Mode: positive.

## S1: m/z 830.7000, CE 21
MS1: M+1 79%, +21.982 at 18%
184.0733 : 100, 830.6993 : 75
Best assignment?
Level 3: PC O-40:1 | C48H96NO7P | [M+H]+. It comes off at 9.7 min.
Peak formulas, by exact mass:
- 830.6993 C48H97NO7P+ (precursor)
- 184.0733 C5H15NO4P+

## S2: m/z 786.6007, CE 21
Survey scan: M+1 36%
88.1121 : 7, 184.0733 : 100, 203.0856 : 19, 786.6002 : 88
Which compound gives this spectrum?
Lipid: PC 36:2 (C44H84NO8P, [M+H]+). It comes off at 9.7 min.
Peak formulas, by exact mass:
- 786.6002 C44H85NO8P+ (precursor)
- 203.0856 C16H11+
- 184.0733 C5H15NO4P+
- 88.1121 C5H14N+

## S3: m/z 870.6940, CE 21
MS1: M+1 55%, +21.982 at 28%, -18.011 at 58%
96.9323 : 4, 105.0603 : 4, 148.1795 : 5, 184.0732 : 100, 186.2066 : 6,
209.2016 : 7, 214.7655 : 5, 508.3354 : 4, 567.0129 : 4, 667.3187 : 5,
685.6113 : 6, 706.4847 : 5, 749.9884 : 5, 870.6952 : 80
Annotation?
Fragments are those of a phosphatidylcholine. Mass fits PC 42:2, C50H96NO8P, as [M+H]+. Only the total of carbons and double bonds is known. It comes off at 9.7 min.
Peak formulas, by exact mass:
- 870.6952 C50H97NO8P+ (precursor)
- 685.6113 C45H81O4+
- 184.0732 C5H15NO4P+

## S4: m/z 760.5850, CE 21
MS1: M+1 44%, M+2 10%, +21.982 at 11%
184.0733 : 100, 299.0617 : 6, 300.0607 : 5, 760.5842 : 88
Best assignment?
[M+H]+ of PC 34:1, C42H82NO8P (rule-based lipid annotation). Sum composition; the individual chains are not resolved. It comes off at 9.7 min.
Peak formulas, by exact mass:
- 760.5842 C42H83NO8P+ (precursor)
- 184.0733 C5H15NO4P+

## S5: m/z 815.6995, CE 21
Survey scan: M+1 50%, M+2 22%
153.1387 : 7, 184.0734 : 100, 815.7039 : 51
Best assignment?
Fragments are those of a sphingomyelin. Mass fits SM 42:1;O2, C47H95N2O6P, as [M+H]+. Only the total of carbons and double bonds is known. It comes off at 9.7 min.
Peak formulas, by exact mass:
- 815.7039 C47H96N2O6P+ (precursor)
- 184.0734 C5H15NO4P+
- 153.1387 C9H17N2+

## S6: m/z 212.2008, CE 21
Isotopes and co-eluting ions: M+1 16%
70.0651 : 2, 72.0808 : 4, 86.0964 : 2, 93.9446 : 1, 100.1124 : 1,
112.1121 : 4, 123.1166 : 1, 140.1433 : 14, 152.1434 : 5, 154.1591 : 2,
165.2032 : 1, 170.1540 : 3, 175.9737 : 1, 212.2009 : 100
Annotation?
Composition C13H26NO+; not identified further. Confidence 0.99. It comes off at 9.7 min.
Peak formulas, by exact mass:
- 212.2009 C13H26NO+ (precursor)
- 170.1540 C10H20NO+ loss of C3H6
- 154.1591 C10H20N+ loss of C3H6O
- 152.1434 C10H18N+ loss of C3H8O
- 140.1433 C9H18N+ loss of C4H8O
- 123.1166 C9H15+ loss of C4H11NO
- 112.1121 C7H14N+
- 100.1124 C6H14N+
- 86.0964 C5H12N+
- 72.0808 C4H10N+
- 70.0651 C4H8N+

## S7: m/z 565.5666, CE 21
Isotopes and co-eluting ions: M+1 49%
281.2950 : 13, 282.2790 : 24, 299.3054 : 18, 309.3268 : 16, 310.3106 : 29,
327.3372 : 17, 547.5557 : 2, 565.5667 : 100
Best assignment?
Composition C36H73N2O2+; not identified further. Class: Fatty Acyls. Confidence 1.00. It comes off at 9.7 min.
Peak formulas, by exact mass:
- 565.5667 C36H73N2O2+ (precursor)
- 547.5557 C36H71N2O+ loss of H2O
- 327.3372 C20H43N2O+
- 310.3106 C20H40NO+
- 309.3268 C20H41N2+
- 299.3054 C18H39N2O+
- 282.2790 C18H36NO+
- 281.2950 C18H37N2+

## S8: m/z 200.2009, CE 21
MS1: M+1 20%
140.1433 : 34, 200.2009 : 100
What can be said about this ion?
Ion C12H26NO+, likely [M+H]+ of C12H25NO; structure open. Confidence 0.93. It comes off at 9.7 min.
Peak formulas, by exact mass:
- 200.2009 C12H26NO+ (precursor)
- 140.1433 C9H18N+ loss of C3H8O

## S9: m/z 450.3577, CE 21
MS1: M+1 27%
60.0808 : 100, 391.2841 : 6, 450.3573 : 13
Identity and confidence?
Composition C27H48NO4+; not identified further. Confidence 0.97. It comes off at 9.8 min.
Peak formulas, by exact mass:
- 450.3573 C27H48NO4+ (precursor)
- 391.2841 C24H39O4+ loss of C3H9N
- 60.0808 C3H10N+

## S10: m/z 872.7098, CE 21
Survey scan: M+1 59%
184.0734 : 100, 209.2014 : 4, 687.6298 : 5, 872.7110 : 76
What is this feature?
[M+H]+ of PC 42:1, C50H98NO8P (rule-based lipid annotation). Sum composition; the individual chains are not resolved. It comes off at 9.8 min.
Peak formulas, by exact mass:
- 872.7110 C50H99NO8P+ (precursor)
- 687.6298 C45H83O4+
- 184.0734 C5H15NO4P+

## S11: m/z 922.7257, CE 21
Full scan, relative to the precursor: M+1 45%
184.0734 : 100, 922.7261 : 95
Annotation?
PC 46:4, C54H100NO8P, [M+H]+; phosphatidylcholine by its class-specific fragments. Only the total of carbons and double bonds is known. It comes off at 9.8 min.
Peak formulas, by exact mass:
- 922.7261 C54H101NO8P+ (precursor)
- 184.0734 C5H15NO4P+

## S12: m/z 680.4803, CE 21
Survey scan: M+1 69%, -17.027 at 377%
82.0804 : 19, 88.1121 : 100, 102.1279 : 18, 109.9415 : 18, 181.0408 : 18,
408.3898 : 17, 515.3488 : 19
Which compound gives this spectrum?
Composition C42H67NO4P+; not identified further. Another ion of the same compound would help confirm this. Confidence 0.90. It comes off at 9.8 min.

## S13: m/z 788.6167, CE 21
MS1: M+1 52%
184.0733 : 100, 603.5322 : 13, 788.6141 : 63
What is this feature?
phosphatidylcholine; PC 36:1; C44H86NO8P; [M+H]+. It comes off at 9.8 min.
Peak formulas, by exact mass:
- 788.6141 C44H87NO8P+ (precursor)
- 184.0733 C5H15NO4P+

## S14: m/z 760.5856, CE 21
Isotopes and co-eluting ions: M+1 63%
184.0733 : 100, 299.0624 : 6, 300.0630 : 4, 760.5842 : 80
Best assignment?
PC 34:1, C42H82NO8P, [M+H]+; phosphatidylcholine by its class-specific fragments. It comes off at 9.8 min.
Peak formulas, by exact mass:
- 760.5842 C42H83NO8P+ (precursor)
- 184.0733 C5H15NO4P+

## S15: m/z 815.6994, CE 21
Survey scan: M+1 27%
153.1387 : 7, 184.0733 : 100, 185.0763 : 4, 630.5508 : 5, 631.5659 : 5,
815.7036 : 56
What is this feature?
SM 42:1;O2, C47H95N2O6P, [M+H]+; sphingomyelin by its class-specific fragments. Only the total of carbons and double bonds is known. It comes off at 9.8 min.
Peak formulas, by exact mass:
- 815.7036 C47H96N2O6P+ (precursor)
- 184.0733 C5H15NO4P+
- 153.1387 C9H17N2+

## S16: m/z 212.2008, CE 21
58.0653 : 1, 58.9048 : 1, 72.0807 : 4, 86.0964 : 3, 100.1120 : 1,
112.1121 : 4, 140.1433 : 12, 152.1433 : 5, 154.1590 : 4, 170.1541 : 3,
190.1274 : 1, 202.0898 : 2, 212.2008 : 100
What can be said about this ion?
Composition C13H26NO+; not identified further. Confidence 0.99. It comes off at 9.9 min.
Peak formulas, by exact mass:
- 212.2008 C13H26NO+ (precursor)
- 170.1541 C10H20NO+ loss of C3H6
- 154.1590 C10H20N+ loss of C3H6O
- 152.1433 C10H18N+ loss of C3H8O
- 140.1433 C9H18N+ loss of C4H8O
- 112.1121 C7H14N+
- 100.1120 C6H14N+
- 86.0964 C5H12N+
- 72.0807 C4H10N+
- 58.0653 C3H8N+

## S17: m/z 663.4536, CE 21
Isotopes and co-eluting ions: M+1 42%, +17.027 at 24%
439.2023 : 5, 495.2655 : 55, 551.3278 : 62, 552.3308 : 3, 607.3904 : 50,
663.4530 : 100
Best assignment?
[M+H]+, C42H63O4P, CC(C)(C)c1ccc(OP(=O)(Oc2ccc(C(C)(C)C)cc2C(C)(C)C)Oc2ccc(C(C)(C)C)cc2C(C)(C)C)c(C(C)(C)C)c1, Tris(2,4-di-tert-butylphenyl)phosphate [level 2]. Class: Organic phosphoric acids and derivatives. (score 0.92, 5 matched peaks). It comes off at 9.9 min.
Peak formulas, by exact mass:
- 663.4530 C42H64O4P+ (precursor)
- 607.3904 C38H56O4P+ loss of C4H8
- 551.3278 C34H48O4P+
- 495.2655 C30H40O4P+
- 439.2023 C26H32O4P+

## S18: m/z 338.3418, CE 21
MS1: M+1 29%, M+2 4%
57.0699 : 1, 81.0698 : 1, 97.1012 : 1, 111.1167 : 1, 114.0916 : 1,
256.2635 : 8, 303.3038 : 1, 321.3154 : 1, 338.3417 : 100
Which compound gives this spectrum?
Composition C22H44NO+; not identified further. Confidence 0.99. It comes off at 9.9 min.
Peak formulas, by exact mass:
- 338.3417 C22H44NO+ (precursor)
- 321.3154 C22H41O+ loss of NH3
- 303.3038 C22H39+ loss of H2O + NH3
- 256.2635 C16H34NO+ loss of C6H10
- 114.0916 C6H12NO+
- 111.1167 C8H15+
- 97.1012 C7H13+
- 81.0698 C6H9+
- 57.0699 C4H9+

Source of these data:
Source: Homo sapiens; human cytomegalovirus
Mass spectrometer: Thermo Orbitrap Exploris 240
Study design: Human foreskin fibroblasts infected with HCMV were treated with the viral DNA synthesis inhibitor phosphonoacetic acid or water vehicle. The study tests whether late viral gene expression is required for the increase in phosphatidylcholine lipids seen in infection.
Material: cultured primary fibroblast cells
Treatment: HCMV infection with vehicle (water)
Method: positive mode, reversed phase C18
Time: 72 hours post infection
Strain: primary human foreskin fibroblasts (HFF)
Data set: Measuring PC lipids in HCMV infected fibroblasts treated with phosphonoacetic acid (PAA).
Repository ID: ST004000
